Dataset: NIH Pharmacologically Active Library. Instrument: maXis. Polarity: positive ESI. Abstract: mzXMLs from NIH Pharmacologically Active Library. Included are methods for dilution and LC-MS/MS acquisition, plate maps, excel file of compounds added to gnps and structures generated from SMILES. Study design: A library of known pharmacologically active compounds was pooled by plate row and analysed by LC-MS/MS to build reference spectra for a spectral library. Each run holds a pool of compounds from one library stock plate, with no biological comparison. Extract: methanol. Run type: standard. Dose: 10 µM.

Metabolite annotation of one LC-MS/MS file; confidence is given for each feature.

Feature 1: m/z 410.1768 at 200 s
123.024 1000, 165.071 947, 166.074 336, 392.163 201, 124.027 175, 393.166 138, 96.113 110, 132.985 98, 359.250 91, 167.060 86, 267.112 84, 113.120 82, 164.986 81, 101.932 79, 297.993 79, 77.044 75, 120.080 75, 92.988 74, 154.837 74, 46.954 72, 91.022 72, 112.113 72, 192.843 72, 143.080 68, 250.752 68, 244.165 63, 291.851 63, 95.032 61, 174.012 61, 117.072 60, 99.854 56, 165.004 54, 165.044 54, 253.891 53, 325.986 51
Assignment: C22H23F4NO2, seen as [M+H]+; assigned to Trifluperidol, O=C(CCCN1CCC(O)(c2cccc(C(F)(F)F)c2)CC1)c1ccc(F)cc1. Class: Organooxygen compounds.
Possible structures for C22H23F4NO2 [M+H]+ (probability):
- Trifluperidol, O=C(CCCN1CCC(O)(c2cccc(C(F)(F)F)c2)CC1)c1ccc(F)cc1, p=1.00
- none of these, p=0.00
Assigned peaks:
- 392.163: C22H22F4NO+ (H2O lost)
- 117.072: C6H10FO+
- 112.113: C7H14N+
- 95.032: C3H5F2O+

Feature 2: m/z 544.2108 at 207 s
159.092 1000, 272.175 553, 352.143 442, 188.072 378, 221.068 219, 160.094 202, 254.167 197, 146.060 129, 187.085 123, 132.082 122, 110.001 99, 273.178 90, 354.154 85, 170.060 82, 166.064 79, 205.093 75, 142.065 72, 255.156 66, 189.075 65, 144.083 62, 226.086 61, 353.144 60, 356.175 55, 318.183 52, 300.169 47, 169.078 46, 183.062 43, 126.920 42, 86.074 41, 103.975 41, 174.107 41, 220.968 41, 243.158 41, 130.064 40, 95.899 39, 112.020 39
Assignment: phosphoramidon, CC(C)CC(NP(=O)(O)OC1OC(C)C(O)C(O)C1O)C(=O)NC(Cc1c[nH]c2ccccc12)C(=O)O or a close isomer (C23H34N3O10P, [M+H]+). Class: Carboxylic acids and derivatives.
Possible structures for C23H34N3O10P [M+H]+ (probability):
- phosphoramidon, CC(C)CC(NP(=O)(O)OC1OC(C)C(O)C(O)C1O)C(=O)NC(Cc1c[nH]c2ccccc12)C(=O)O, p=1.00
- none of these, p=0.00
Assigned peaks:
- 243.158: C13H23O4+
- 226.086: C14H12NO2+
- 188.072: C11H10NO2+
- 183.062: C4H11N2O6+
- 170.060: C11H8NO+
- 146.060: C9H8NO+
- 142.065: C10H8N+
- 132.082: C9H10N+
- 130.064: C9H8N+
- 110.001: CH5NO3P+

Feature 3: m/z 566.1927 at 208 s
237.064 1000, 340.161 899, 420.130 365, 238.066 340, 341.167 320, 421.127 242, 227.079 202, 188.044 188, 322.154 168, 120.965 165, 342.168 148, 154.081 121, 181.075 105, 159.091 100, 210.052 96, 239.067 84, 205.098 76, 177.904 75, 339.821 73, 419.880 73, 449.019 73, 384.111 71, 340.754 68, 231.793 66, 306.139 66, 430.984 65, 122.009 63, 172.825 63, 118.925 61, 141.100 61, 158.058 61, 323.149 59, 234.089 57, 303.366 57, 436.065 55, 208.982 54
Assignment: phosphoramidon, CC(C)CC(NP(=O)(O)OC1OC(C)C(O)C(O)C1O)C(=O)NC(Cc1c[nH]c2ccccc12)C(=O)O or a close isomer (C23H34N3O10P, [M+Na]+).
Possible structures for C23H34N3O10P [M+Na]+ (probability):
- phosphoramidon, CC(C)CC(NP(=O)(O)OC1OC(C)C(O)C(O)C1O)C(=O)NC(Cc1c[nH]c2ccccc12)C(=O)O, p=1.00
- none of these, p=0.00
Assigned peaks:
- 154.081: C3H12N3O4+

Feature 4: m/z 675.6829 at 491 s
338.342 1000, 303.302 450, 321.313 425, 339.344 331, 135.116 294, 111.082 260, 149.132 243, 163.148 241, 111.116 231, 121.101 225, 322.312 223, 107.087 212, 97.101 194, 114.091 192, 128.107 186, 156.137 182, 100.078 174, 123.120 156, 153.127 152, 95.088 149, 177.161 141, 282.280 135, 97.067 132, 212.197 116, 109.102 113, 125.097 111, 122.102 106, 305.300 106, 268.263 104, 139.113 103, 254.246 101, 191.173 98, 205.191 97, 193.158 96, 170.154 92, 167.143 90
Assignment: Ion formula C44H87N2O2+; adduct and structure open.
Assigned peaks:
- 338.342: C22H44NO+
- 322.312: C21H40NO+
- 321.313: C22H41O+
- 282.280: C18H36NO+
- 268.263: C17H34NO+
- 254.246: C16H32NO+
- 205.191: C10H25N2O2+
- 193.158: C13H21O+
- 191.173: C9H23N2O2+
- 177.161: C13H21+
- 170.154: C10H20NO+
- 167.143: C11H19O+
- 163.148: C12H19+
- 156.137: C9H18NO+
- 153.127: C10H17O+
- 149.132: C11H17+
- 139.113: C9H15O+
- 135.116: C10H15+
- 128.107: C7H14NO+
- 125.097: C8H13O+
- 121.101: C9H13+
- 114.091: C6H12NO+
- 111.116: C8H15+
- 109.102: C8H13+
- 107.087: C8H11+
- 97.101: C7H13+
